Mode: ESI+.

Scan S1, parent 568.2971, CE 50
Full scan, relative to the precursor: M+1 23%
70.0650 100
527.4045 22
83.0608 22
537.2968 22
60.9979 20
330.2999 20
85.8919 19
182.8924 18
No confident match or formula. tR 7.3 min.

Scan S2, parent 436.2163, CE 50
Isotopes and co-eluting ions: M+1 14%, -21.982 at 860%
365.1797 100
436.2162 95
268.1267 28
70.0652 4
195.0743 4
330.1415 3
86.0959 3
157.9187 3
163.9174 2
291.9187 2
Likely formula C18H31N5O6 ([M+Na]+, ion C18H31N5NaO6+). tR 7.3 min.
Candidates for C18H31N5O6 [M+Na]+, with the chance of each: CC(N)C(=O)NC(C(=O)NCC(=O)N1CCCC1C(=O)NC(C)C(=O)O)C(C)C: 0.43 | none of these: 0.57

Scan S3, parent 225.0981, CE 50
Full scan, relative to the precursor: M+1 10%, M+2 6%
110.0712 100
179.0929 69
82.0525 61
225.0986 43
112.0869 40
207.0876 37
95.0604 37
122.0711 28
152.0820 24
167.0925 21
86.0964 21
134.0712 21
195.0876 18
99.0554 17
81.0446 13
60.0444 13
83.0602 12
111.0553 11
The ion is C9H13N4O3+. Likely class: Carboxylic acids and derivatives. tR 7.7 min.

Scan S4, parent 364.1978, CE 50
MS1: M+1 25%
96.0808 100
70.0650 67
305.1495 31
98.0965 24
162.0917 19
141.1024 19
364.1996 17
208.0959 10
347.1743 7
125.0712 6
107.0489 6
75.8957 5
Likely formula C17H25N5O4 ([M+H]+, ion C17H26N5O4+). Likely class: Carboxylic acids and derivatives. tR 7.8 min.

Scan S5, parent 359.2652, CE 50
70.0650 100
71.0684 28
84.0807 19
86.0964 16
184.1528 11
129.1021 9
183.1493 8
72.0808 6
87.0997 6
Likely formula C17H34N4O4 ([M+H]+, ion C17H35N4O4+). tR 8.0 min.

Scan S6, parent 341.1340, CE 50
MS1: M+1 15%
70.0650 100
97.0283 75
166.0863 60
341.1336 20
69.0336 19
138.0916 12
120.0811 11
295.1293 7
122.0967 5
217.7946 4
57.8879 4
Likely formula C15H20N2O7 ([M+H]+, ion C15H21N2O7+). Likely class: Carboxylic acids and derivatives. tR 8.0 min.

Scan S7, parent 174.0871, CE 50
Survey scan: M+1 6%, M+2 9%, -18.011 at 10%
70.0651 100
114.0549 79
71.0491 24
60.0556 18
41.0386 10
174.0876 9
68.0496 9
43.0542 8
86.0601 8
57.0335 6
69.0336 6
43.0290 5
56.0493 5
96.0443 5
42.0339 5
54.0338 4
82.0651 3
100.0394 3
Likely formula C6H11N3O3 ([M+H]+, ion C6H12N3O3+). Likely class: Carboxylic acids and derivatives. tR 8.2 min.
Candidates for C6H11N3O3 [M+H]+, with the chance of each: 2-oxoarginine, N=C(N)NCCCC(=O)C(=O)O: 0.48 | 5-(hydrazinylmethylideneamino)-2-oxopentanoic acid, NN=CNCCCC(=O)C(=O)O: 0.04 | none of these: 0.48

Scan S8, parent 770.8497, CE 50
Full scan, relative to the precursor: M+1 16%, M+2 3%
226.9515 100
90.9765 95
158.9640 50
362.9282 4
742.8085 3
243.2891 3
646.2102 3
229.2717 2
Unknown. tR 8.3 min.

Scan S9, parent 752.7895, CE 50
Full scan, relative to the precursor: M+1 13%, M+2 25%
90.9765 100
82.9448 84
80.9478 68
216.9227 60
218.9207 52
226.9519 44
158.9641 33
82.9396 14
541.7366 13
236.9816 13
Unassigned. tR 8.3 min.

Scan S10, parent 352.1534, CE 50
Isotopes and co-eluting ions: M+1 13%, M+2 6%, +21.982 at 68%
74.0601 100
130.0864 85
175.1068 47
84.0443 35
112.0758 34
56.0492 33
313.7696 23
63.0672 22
Likely formula C13H25N3O6S ([M+H]+, ion C13H26N3O6S+). tR 8.5 min.
Candidates for C13H25N3O6S [M+H]+, with the chance of each: Thr-Thr-Met, CSCCC(NC(=O)C(NC(=O)C(N)C(C)O)C(C)O)C(=O)O: 0.49 | none of these: 0.51

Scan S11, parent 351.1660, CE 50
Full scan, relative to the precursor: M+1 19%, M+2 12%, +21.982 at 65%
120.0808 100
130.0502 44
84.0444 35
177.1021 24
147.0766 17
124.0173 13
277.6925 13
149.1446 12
Likely formula C16H22N4O5 ([M+H]+, ion C16H23N4O5+). tR 8.5 min.
Candidates for C16H22N4O5 [M+H]+, with the chance of each: Gly-Phe-Gln, NCC(=O)NC(Cc1ccccc1)C(=O)NC(CCC(N)=O)C(=O)O: 0.15 | Phe-Gly-Gln, NC(=O)CCC(NC(=O)CNC(=O)C(N)Cc1ccccc1)C(=O)O: 0.06 | none of these: 0.79

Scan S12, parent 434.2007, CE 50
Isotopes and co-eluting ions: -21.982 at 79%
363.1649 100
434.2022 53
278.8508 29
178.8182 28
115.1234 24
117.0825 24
The ion is C18H29N5NaO6+. Another ion of the same compound would help confirm this. tR 8.6 min.

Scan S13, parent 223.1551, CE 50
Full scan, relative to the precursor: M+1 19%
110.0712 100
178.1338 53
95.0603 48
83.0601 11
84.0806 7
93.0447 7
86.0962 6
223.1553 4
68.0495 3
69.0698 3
The ion is C11H19N4O+. Likely class: Carboxylic acids and derivatives. tR 8.7 min.

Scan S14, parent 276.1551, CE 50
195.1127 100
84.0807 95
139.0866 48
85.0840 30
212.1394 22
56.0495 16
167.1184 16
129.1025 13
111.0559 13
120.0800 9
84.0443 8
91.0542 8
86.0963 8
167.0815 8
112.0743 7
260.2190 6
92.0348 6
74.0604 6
Likely formula C11H21N3O5 ([M+H]+, ion C11H22N3O5+). tR 8.7 min.

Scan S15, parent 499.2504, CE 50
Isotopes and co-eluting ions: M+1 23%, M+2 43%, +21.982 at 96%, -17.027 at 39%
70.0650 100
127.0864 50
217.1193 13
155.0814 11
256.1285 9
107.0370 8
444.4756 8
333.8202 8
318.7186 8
Likely formula C21H34N6O8 ([M+H]+, ion C21H35N6O8+). Likely class: Polypeptides. tR 8.8 min.

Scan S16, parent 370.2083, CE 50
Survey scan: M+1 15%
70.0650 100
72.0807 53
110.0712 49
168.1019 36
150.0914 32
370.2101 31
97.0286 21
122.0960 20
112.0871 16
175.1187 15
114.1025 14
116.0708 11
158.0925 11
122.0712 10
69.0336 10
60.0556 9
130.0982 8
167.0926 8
Ion formula probably C16H28N5O5+. tR 8.9 min.

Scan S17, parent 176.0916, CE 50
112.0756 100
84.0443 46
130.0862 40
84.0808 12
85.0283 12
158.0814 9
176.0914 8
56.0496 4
[M+H]+ of C7H13NO4; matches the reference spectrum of CCNC(CCC(=O)O)C(=O)O. Isomers are not excluded. tR 9.0 min.

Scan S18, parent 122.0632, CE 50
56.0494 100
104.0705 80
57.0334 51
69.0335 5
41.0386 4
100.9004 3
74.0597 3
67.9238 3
The ion is C4H12NOS+. Another ion of the same compound would help confirm this. tR 9.0 min.

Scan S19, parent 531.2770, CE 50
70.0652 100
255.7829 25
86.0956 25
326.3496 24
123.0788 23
Unassigned. tR 9.1 min.

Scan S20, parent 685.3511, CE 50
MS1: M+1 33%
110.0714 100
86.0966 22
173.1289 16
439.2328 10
Likely formula C29H48N8O11 ([M+H]+, ion C29H49N8O11+). Likely class: Peptidomimetics. tR 9.4 min.

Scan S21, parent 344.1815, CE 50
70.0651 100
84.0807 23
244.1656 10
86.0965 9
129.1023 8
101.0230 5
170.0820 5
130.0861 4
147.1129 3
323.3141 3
Likely formula C15H25N3O6 ([M+H]+, ion C15H26N3O6+). tR 9.8 min.
Candidates for C15H25N3O6 [M+H]+, with the chance of each: NCCCCC(NC(=O)C1CCCN1C(=O)CCC(=O)O)C(=O)O (in silico): 0.13 | none of these: 0.87

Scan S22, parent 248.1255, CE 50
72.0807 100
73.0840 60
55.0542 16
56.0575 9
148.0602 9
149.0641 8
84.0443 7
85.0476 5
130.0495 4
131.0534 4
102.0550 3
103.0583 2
The ion is C12H19NNaO3+. Another ion of the same compound would help confirm this. tR 10.0 min.

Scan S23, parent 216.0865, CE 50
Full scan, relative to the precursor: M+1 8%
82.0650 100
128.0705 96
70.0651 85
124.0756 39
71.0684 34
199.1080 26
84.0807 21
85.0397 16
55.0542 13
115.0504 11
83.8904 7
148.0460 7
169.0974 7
Likely formula C9H13NO5 ([M+H]+, ion C9H14NO5+). Likely class: Carboxylic acids and derivatives. tR 10.2 min.
Candidates for C9H13NO5 [M+H]+, with the chance of each: CC(=O)NC1(C(=O)O)CCC(C(=O)O)C1 (in silico): 0.05 | CC(=O)N1C(C(=O)O)CCCC1C(=O)O (in silico): 0.05 | none of these: 0.90

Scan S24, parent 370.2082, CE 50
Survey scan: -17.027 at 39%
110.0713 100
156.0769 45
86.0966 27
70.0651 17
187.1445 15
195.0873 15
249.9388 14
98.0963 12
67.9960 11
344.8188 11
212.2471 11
Likely formula C16H27N5O5 ([M+H]+, ion C16H28N5O5+). Likely class: Polypeptides. tR 10.5 min.

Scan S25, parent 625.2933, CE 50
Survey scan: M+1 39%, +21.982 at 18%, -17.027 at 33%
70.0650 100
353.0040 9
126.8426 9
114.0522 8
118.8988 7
Ion C30H39ClFN10O2+; neutral C30H38ClFN10O2, RDBE 16; structure open. tR 10.6 min.

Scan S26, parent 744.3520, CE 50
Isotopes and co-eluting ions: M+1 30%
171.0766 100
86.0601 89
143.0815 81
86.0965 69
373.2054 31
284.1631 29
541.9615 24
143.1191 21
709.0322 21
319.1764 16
Formula C39H46FN7O7 ([M+H]+), rings plus double bonds: 20. No structure assigned. tR 10.9 min.

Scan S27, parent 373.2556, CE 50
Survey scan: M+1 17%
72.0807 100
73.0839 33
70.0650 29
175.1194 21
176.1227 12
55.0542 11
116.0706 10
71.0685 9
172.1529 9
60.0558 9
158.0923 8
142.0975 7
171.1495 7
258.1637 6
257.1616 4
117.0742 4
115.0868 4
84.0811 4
Likely formula C16H32N6O4 ([M+H]+, ion C16H33N6O4+). Likely class: Polypeptides. tR 10.9 min.
Candidates for C16H32N6O4 [M+H]+, with the chance of each: Val-Val-Arg, CC(C)C(N)C(=O)NC(C(=O)NC(CCCN=C(N)N)C(=O)O)C(C)C: 0.18 | none of these: 0.82

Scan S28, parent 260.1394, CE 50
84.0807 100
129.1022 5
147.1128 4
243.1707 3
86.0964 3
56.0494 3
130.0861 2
Likely formula C14H17N3O2 ([M+H]+, ion C14H18N3O2+). tR 11.0 min.

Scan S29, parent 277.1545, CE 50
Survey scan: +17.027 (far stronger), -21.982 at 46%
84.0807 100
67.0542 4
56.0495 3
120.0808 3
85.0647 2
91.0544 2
The ion is C15H21N2O3+. Likely class: Carboxylic acids and derivatives. tR 11.0 min.

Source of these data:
Species: Escherichia coli
Mass spectrometer: Thermo Orbitrap Exploris 240
Time: 4 h
Dose: 4x MIC
Strain: clinical isolate
Material: culture supernatant
Data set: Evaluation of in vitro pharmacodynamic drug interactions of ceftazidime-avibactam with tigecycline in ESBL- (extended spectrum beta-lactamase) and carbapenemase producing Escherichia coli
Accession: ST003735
